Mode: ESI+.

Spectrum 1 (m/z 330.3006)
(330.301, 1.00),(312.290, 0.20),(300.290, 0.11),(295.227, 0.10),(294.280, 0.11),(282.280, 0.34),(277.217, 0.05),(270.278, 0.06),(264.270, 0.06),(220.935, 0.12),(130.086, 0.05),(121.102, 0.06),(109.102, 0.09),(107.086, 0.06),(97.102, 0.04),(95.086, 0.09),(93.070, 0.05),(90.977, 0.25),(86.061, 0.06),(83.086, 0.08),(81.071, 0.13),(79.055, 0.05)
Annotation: The ion is C19H40NO3+. (p = 0.98). Retention time: 9.2 min.
Assigned peaks: 79.055 C6H7+ | 81.071 C6H9+ | 83.086 C6H11+ | 86.061 C4H8NO+ | 93.070 C7H9+ | 95.086 C7H11+ | 97.102 C7H13+ | 107.086 C8H11+ | 109.102 C8H13+ | 121.102 C9H13+ | 130.086 C6H12NO2+ | 264.270 C18H34N+ loss of CH6O3 | 282.280 C18H36NO+ loss of CH4O2 | 294.280 C19H36NO+ loss of 2 H2O | 300.290 C18H38NO2+ loss of CH2O | 312.290 C19H38NO2+ loss of H2O | 330.301 C19H40NO3+ precursor

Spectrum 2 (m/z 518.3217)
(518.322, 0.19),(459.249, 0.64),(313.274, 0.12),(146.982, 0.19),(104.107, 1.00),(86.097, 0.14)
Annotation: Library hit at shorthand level: LPC 16:0 | C24H50NO7P | [M+Na]+. Branching and the place of the chain on the backbone are not determined. Retention time: 9.4 min.
Assigned peaks: 86.097 C5H12N+ | 104.107 C5H14NO+ | 146.982 C2H5NaO4P+ | 313.274 C19H37O3+ | 459.249 C21H41NaO7P+ loss of C3H9N | 518.322 C24H50NNaO7P+ precursor

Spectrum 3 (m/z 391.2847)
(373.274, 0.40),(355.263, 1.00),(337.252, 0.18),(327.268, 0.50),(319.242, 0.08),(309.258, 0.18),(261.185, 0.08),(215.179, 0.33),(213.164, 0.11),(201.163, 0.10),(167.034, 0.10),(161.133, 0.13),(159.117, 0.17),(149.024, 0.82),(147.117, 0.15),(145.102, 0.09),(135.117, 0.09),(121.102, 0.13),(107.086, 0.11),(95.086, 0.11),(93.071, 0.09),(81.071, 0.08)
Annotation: The ion is C24H39O4+. (p = 1.00). Retention time: 7.9 min.
Assigned peaks: 81.071 C6H9+ | 93.071 C7H9+ | 95.086 C7H11+ | 107.086 C8H11+ | 121.102 C9H13+ | 135.117 C10H15+ | 145.102 C11H13+ | 147.117 C11H15+ | 149.024 C8H5O3+ | 159.117 C12H15+ | 161.133 C12H17+ | 167.034 C8H7O4+ | 213.164 C16H21+ | 215.179 C16H23+ | 309.258 C23H33+ loss of CH6O4 | 327.268 C23H35O+ loss of CH2O2 + H2O | 355.263 C24H35O2+ loss of 2 H2O | 373.274 C24H37O3+ loss of H2O

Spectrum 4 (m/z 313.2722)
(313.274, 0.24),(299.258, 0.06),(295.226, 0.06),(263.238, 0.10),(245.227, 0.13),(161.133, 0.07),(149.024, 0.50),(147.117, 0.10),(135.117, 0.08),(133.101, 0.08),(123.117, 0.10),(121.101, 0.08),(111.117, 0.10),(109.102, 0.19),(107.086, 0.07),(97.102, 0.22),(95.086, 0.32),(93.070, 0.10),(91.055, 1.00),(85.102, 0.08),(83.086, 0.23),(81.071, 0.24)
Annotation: The ion is C19H37O3+. May be an in-source fragment. (p = 1.00). Retention time: 9.8 min.
Assigned peaks: 81.071 C6H9+ | 83.086 C6H11+ | 85.102 C6H13+ | 91.055 C7H7+ | 93.070 C7H9+ | 95.086 C7H11+ | 97.102 C7H13+ | 107.086 C8H11+ | 109.102 C8H13+ | 111.117 C8H15+ | 121.101 C9H13+ | 123.117 C9H15+ | 133.101 C10H13+ | 135.117 C10H15+ | 147.117 C11H15+ | 161.133 C12H17+ | 245.227 C18H29+ loss of CH8O3 | 263.238 C18H31O+ loss of CH6O2 | 299.258 C18H35O3+ loss of CH2 | 313.274 C19H37O3+ precursor

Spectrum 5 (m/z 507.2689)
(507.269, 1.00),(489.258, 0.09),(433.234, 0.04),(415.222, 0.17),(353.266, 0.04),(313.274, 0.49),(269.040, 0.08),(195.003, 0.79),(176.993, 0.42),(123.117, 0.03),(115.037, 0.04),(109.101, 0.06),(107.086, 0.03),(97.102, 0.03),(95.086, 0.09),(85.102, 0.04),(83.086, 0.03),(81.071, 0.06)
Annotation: [M+Na]+ of LPG 16:0, C22H45O9P. (p = 0.92). Retention time: 9.6 min.
Assigned peaks: 81.071 C6H9+ | 83.086 C6H11+ | 85.102 C6H13+ | 95.086 C7H11+ | 109.101 C8H13+ | 115.037 C3H8NaO3+ | 176.993 C3H7NaO5P+ | 195.003 C3H9NaO6P+ | 313.274 C19H37O3+ | 415.222 C19H37NaO6P+ loss of C3H8O3 | 433.234 C19H39NaO7P+ loss of C3H6O2 | 507.269 C22H45NaO9P+ precursor

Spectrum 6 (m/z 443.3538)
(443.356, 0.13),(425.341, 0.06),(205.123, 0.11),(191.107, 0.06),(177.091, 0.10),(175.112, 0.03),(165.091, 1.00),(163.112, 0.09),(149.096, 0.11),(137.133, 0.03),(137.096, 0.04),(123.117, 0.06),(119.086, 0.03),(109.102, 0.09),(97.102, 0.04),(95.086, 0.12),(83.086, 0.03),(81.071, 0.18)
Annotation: The ion is C29H47O3+. (p = 1.00). Retention time: 10.0 min.
Chance of each structure: 13'-carboxy-alpha-tocopherol, Cc1c(C)c2c(c(C)c1O)CCC(C)(CCCC(C)CCCC(C)CCCC(C)C(=O)O)O2 as [M+H-H2O]+ 0.09 | CC(C=O)=CCCC(C)CCCC(C)CCCC1(C)CCc2c(C)c(O)c(C)c(C)c2O1 as [M+H]+ (in silico) 0.03 | none of these 0.88
Assigned peaks: 81.071 C6H9+ | 95.086 C7H11+ | 109.102 C8H13+ | 123.117 C9H15+ | 149.096 C10H13O+ | 163.112 C11H15O+ | 165.091 C10H13O2+ | 177.091 C11H13O2+ | 191.107 C12H15O2+ | 205.123 C13H17O2+ | 425.341 C29H45O2+ loss of H2O | 443.356 C29H47O3+ precursor

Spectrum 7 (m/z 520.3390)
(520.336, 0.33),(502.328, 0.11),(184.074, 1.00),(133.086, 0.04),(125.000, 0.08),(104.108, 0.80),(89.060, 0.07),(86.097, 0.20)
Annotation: [M+H]+ of LPC 18:2, C26H50NO7P (rule-based lipid annotation). Retention time: 9.2 min.
Assigned peaks: 86.097 C5H12N+ | 104.108 C5H14NO+ | 125.000 C2H6O4P+ | 184.074 C5H15NO4P+ | 520.336 C26H51NO7P+ precursor

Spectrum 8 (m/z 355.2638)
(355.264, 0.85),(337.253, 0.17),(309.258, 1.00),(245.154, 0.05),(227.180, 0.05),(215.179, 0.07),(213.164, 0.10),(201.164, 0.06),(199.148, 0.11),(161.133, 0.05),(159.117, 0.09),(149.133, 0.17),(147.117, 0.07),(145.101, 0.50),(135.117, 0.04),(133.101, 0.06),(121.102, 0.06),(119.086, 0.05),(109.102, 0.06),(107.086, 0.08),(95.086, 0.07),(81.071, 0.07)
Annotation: The ion is C24H35O2+. May be an in-source fragment. (p = 1.00). Retention time: 8.3 min.
Assigned peaks: 81.071 C6H9+ | 95.086 C7H11+ | 107.086 C8H11+ | 109.102 C8H13+ | 119.086 C9H11+ | 121.102 C9H13+ | 133.101 C10H13+ | 135.117 C10H15+ | 145.101 C11H13+ | 147.117 C11H15+ | 149.133 C11H17+ | 159.117 C12H15+ | 161.133 C12H17+ | 199.148 C15H19+ | 201.164 C15H21+ | 227.180 C17H23+ | 245.154 C16H21O2+ | 309.258 C23H33+ loss of CH2O2 | 337.253 C24H33O+ loss of H2O | 355.264 C24H35O2+ precursor

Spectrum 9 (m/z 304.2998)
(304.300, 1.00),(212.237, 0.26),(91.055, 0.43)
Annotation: Benzododecinium, CCCCCCCCCCCC[N+](C)(C)Cc1ccccc1 or a close isomer (C21H38N, [M]+). (p = 0.97). Retention time: 9.4 min.
Chance of each structure for C21H38N [M]+: Benzododecinium, CCCCCCCCCCCC[N+](C)(C)Cc1ccccc1 0.97 | none of these 0.03
Assigned peaks: 91.055 C7H7+ | 212.237 C14H30N+ loss of C7H8 | 304.300 C21H38N+ precursor

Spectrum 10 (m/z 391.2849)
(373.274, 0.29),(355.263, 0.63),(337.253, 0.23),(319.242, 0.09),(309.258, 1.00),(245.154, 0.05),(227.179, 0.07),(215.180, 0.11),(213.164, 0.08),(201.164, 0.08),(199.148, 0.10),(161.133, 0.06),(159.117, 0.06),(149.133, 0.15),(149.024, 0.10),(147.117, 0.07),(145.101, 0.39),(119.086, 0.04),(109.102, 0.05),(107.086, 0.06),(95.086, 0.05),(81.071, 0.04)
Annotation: Putatively 12-Ketolithocholic acid (C24H38O4, [M+H]+): C12(C)CCC(O)CC1CCC1C2CC(=O)C2(C)C(C(C)CCC(=O)O)CCC12. Retention time: 8.4 min.
Assigned peaks: 81.071 C6H9+ | 95.086 C7H11+ | 107.086 C8H11+ | 109.102 C8H13+ | 119.086 C9H11+ | 145.101 C11H13+ | 147.117 C11H15+ | 149.133 C11H17+ | 159.117 C12H15+ | 161.133 C12H17+ | 199.148 C15H19+ | 201.164 C15H21+ | 213.164 C16H21+ | 215.180 C16H23+ | 227.179 C17H23+ | 245.154 C16H21O2+ | 309.258 C23H33+ loss of CH6O4 | 319.242 C24H31+ loss of H8O4 | 337.253 C24H33O+ loss of 3 H2O | 355.263 C24H35O2+ loss of 2 H2O | 373.274 C24H37O3+ loss of H2O

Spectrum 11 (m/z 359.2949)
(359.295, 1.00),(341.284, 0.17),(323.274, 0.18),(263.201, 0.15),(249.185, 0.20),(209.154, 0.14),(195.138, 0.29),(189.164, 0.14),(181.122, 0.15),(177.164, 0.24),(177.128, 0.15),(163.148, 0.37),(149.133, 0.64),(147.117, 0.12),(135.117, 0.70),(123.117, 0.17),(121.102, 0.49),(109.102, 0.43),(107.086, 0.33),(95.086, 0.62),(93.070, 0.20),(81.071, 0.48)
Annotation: Level 2: Lithocholic acid | C24H40O3 | [M+H-H2O]+ | CC(CCC(=O)O)C1CCC2C3CCC4CC(O)CCC4(C)C3CCC12C. Retention time: 9.8 min.
Assigned peaks: 81.071 C6H9+ | 93.070 C7H9+ | 95.086 C7H11+ | 107.086 C8H11+ | 109.102 C8H13+ | 121.102 C9H13+ | 123.117 C9H15+ | 135.117 C10H15+ | 147.117 C11H15+ | 149.133 C11H17+ | 163.148 C12H19+ | 177.128 C12H17O+ | 177.164 C13H21+ | 181.122 C11H17O2+ | 189.164 C14H21+ | 195.138 C12H19O2+ | 209.154 C13H21O2+ | 249.185 C16H25O2+ | 263.201 C17H27O2+ loss of C7H12 | 323.274 C24H35+ loss of 2 H2O | 341.284 C24H37O+ loss of H2O | 359.295 C24H39O2+ precursor

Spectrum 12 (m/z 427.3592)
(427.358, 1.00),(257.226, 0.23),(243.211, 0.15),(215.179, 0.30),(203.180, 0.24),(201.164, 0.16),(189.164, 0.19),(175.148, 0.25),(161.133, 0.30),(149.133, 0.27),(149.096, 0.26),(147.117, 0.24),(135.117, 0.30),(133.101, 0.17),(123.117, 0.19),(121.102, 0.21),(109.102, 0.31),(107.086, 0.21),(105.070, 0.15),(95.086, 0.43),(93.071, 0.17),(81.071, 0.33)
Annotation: The ion is C29H47O2+. (p = 0.99). Retention time: 9.6 min.
Assigned peaks: 81.071 C6H9+ | 93.071 C7H9+ | 95.086 C7H11+ | 105.070 C8H9+ | 107.086 C8H11+ | 109.102 C8H13+ | 121.102 C9H13+ | 123.117 C9H15+ | 133.101 C10H13+ | 135.117 C10H15+ | 147.117 C11H15+ | 149.096 C10H13O+ | 149.133 C11H17+ | 161.133 C12H17+ | 175.148 C13H19+ | 189.164 C14H21+ | 201.164 C15H21+ | 203.180 C15H23+ | 215.179 C16H23+ | 243.211 C18H27+ | 427.358 C29H47O2+ precursor

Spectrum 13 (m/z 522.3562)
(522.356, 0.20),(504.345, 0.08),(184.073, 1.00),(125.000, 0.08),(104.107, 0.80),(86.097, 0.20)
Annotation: Fragments are those of a lysophosphatidylcholine. Mass fits LPC 18:1, C26H52NO7P, as [M+H]+. Retention time: 9.5 min.
Assigned peaks: 86.097 C5H12N+ | 104.107 C5H14NO+ | 125.000 C2H6O4P+ | 184.073 C5H15NO4P+ | 504.345 C26H51NO6P+ loss of H2O | 522.356 C26H53NO7P+ precursor

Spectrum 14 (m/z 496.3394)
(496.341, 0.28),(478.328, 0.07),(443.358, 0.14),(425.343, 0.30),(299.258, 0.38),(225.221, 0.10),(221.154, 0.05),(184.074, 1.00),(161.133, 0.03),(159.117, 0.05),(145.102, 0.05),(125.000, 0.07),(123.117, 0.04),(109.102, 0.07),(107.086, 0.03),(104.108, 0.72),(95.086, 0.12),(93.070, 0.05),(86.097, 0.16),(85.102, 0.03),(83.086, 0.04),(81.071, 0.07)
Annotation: Lipid: LPC 16:0 (C24H50NO7P, [M+H]+). Branching and the place of the chain on the backbone are not determined. Retention time: 9.6 min.
Assigned peaks: 81.071 C6H9+ | 86.097 C5H12N+ | 93.070 C7H9+ | 95.086 C7H11+ | 104.108 C5H14NO+ | 109.102 C8H13+ | 125.000 C2H6O4P+ | 145.102 C11H13+ | 159.117 C12H15+ | 184.074 C5H15NO4P+ | 221.154 C14H21O2+ | 225.221 C15H29O+ | 299.258 C18H35O3+ | 425.343 C22H50O5P+ loss of C2HNO2 | 496.341 C24H51NO7P+ precursor

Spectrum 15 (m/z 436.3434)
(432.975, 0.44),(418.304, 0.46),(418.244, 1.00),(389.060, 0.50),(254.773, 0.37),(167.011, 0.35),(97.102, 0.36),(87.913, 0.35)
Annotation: No annotation. Retention time: 9.0 min.

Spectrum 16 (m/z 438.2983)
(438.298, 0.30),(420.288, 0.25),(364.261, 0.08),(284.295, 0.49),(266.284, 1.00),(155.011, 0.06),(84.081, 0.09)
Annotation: Lipid LPE O-16:1 (C21H44NO6P, [M+H]+), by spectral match. Double-bond position and branching are not determined. Retention time: 9.5 min.
Assigned peaks: 84.081 C5H10N+ | 155.011 C3H8O5P+ | 266.284 C18H36N+ | 284.295 C18H38NO+ | 364.261 C18H39NO4P+ loss of C3H6O2 | 420.288 C21H43NO5P+ loss of H2O | 438.298 C21H45NO6P+ precursor

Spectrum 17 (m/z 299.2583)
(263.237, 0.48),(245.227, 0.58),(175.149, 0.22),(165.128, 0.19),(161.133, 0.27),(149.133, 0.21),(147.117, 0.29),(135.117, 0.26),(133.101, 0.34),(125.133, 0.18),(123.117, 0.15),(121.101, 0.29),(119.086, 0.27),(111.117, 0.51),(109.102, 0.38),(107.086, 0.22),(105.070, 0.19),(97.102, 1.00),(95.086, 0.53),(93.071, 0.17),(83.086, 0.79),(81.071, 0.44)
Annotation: The ion is C18H35O3+. (p = 1.00). Retention time: 8.3 min.
Assigned peaks: 81.071 C6H9+ | 83.086 C6H11+ | 93.071 C7H9+ | 95.086 C7H11+ | 97.102 C7H13+ | 105.070 C8H9+ | 107.086 C8H11+ | 109.102 C8H13+ | 111.117 C8H15+ | 119.086 C9H11+ | 121.101 C9H13+ | 123.117 C9H15+ | 125.133 C9H17+ | 133.101 C10H13+ | 135.117 C10H15+ | 147.117 C11H15+ | 149.133 C11H17+ | 161.133 C12H17+ | 245.227 C18H29+ loss of 3 H2O | 263.237 C18H31O+ loss of 2 H2O

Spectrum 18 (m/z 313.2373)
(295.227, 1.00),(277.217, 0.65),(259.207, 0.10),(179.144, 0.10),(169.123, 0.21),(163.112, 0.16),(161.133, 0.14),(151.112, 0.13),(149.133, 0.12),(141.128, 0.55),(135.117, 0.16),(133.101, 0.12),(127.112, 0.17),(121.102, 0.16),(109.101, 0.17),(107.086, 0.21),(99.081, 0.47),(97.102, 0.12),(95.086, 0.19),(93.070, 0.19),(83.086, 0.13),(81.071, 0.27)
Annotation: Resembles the [M+H]+ spectrum of FA 18:2;O (m/z 297.2424); the precursor differs by +O. That gives C18H32O4 ([M+H]+). Treat the relationship as a lead only. Retention time: 9.1 min.
Assigned peaks: 81.071 C6H9+ | 83.086 C6H11+ | 93.070 C7H9+ | 95.086 C7H11+ | 97.102 C7H13+ | 99.081 C6H11O+ | 107.086 C8H11+ | 109.101 C8H13+ | 121.102 C9H13+ | 127.112 C8H15O+ | 133.101 C10H13+ | 135.117 C10H15+ | 149.133 C11H17+ | 151.112 C10H15O+ | 161.133 C12H17+ | 163.112 C11H15O+ | 169.123 C10H17O2+ | 179.144 C12H19O+ | 259.207 C18H27O+ loss of 3 H2O | 277.217 C18H29O2+ loss of 2 H2O | 295.227 C18H31O3+ loss of H2O

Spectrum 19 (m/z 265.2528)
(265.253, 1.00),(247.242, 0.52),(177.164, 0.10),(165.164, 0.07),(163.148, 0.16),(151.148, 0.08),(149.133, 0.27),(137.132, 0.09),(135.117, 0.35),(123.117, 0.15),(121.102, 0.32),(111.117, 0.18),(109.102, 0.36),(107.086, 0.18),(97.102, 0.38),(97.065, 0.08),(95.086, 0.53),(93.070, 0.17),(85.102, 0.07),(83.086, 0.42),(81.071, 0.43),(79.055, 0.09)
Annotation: The ion is C18H33O+. (p = 1.00). Retention time: 9.9 min.
Assigned peaks: 79.055 C6H7+ | 81.071 C6H9+ | 83.086 C6H11+ | 85.102 C6H13+ | 93.070 C7H9+ | 95.086 C7H11+ | 97.065 C6H9O+ | 97.102 C7H13+ | 107.086 C8H11+ | 109.102 C8H13+ | 111.117 C8H15+ | 121.102 C9H13+ | 123.117 C9H15+ | 135.117 C10H15+ | 137.132 C10H17+ | 149.133 C11H17+ | 151.148 C11H19+ | 163.148 C12H19+ | 165.164 C12H21+ | 177.164 C13H21+ loss of C5H12O | 247.242 C18H31+ loss of H2O | 265.253 C18H33O+ precursor

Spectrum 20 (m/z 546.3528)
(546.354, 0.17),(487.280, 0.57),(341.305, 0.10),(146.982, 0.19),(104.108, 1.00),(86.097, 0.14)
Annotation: Lipid LPC 18:0 (C26H54NO7P, [M+Na]+), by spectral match. Retention time: 9.8 min.
Assigned peaks: 86.097 C5H12N+ | 104.108 C5H14NO+ | 146.982 C2H5NaO4P+ | 341.305 C21H41O3+ | 487.280 C23H45NaO7P+ loss of C3H9N | 546.354 C26H54NNaO7P+ precursor

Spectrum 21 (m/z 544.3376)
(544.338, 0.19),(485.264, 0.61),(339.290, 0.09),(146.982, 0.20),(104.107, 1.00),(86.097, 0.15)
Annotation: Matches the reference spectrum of LPC 18:1: C26H52NO7P, ion [M+Na]+. The chain is known only by its carbons and double bonds. Retention time: 9.5 min.
Assigned peaks: 86.097 C5H12N+ | 104.107 C5H14NO+ | 146.982 C2H5NaO4P+ | 485.264 C23H43NaO7P+ loss of C3H9N | 544.338 C26H52NNaO7P+ precursor

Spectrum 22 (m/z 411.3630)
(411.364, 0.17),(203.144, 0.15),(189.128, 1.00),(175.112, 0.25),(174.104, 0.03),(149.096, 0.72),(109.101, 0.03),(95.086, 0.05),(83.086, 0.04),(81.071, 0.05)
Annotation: The ion is C29H47O+. (p = 0.99). Retention time: 9.4 min.
Assigned peaks: 81.071 C6H9+ | 95.086 C7H11+ | 149.096 C10H13O+ | 175.112 C12H15O+ | 189.128 C13H17O+ | 203.144 C14H19O+ | 411.364 C29H47O+ precursor

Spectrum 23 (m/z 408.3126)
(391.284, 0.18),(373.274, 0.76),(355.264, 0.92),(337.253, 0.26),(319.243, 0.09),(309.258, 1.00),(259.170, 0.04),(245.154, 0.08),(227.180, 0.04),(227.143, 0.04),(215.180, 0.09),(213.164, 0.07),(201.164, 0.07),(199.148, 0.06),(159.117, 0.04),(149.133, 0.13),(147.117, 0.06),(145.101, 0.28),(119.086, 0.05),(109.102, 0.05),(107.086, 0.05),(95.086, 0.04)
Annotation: Formula C24H38O4, ion [M+NH4]+. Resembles 12-Ketolithocholic acid (CC(CCC(=O)O)C1CCC2C3CCC4CC(O)CCC4(C)C3CC(=O)C12C) but not peak for peak; possibly an isomer. Retention time: 8.3 min.
Assigned peaks: 95.086 C7H11+ | 107.086 C8H11+ | 109.102 C8H13+ | 119.086 C9H11+ | 145.101 C11H13+ | 147.117 C11H15+ | 149.133 C11H17+ | 159.117 C12H15+ | 213.164 C16H21+ | 215.180 C16H23+ | 309.258 C23H33+ loss of CH9NO4 | 337.253 C24H33O+ loss of H9NO3 | 355.264 C24H35O2+ loss of 2 H2O + NH3 | 373.274 C24H37O3+ loss of H2O + NH3 | 391.284 C24H39O4+ loss of NH3

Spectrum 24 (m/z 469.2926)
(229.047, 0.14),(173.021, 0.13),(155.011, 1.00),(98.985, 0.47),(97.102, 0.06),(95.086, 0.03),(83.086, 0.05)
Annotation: [M+H]+ of LPG O-16:1, C22H45O8P. (p = 0.92). Retention time: 9.8 min.
Assigned peaks: 83.086 C6H11+ | 97.102 C7H13+ | 98.985 H4O4P+ | 155.011 C3H8O5P+ | 173.021 C3H10O6P+ | 229.047 C6H14O7P+

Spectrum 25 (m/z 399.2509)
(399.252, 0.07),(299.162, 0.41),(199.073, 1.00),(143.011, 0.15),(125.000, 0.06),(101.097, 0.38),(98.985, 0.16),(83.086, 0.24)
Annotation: Neutral formula C18H39O7P ([M+H]+); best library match Tri(butoxyethyl)phosphate, SMILES CCCCOCCOP(=O)(OCCOCCCC)OCCOCCCC. Retention time: 9.7 min.
Assigned peaks: 83.086 C6H11+ | 98.985 H4O4P+ | 101.097 C6H13O+ from *CCOCCCC | 125.000 C2H6O4P+ | 143.011 C2H8O5P+ | 199.073 C6H16O5P+ | 299.162 C12H28O6P+ from *OP(=O)(OCCOCCCC)OCCOCCCC | 399.252 C18H40O7P+ precursor

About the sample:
Organism or sample type: Mus musculus
Mass spectrometer: Q Exactive
Preparation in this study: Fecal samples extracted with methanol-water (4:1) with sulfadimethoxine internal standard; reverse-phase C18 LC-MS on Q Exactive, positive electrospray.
Health: healthy
Method: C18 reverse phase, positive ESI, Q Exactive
Time: day 75
Extract: methanol-water (4:1)
Material: feces
Treatment: iron-enriched diet (0.6% Fe)
Data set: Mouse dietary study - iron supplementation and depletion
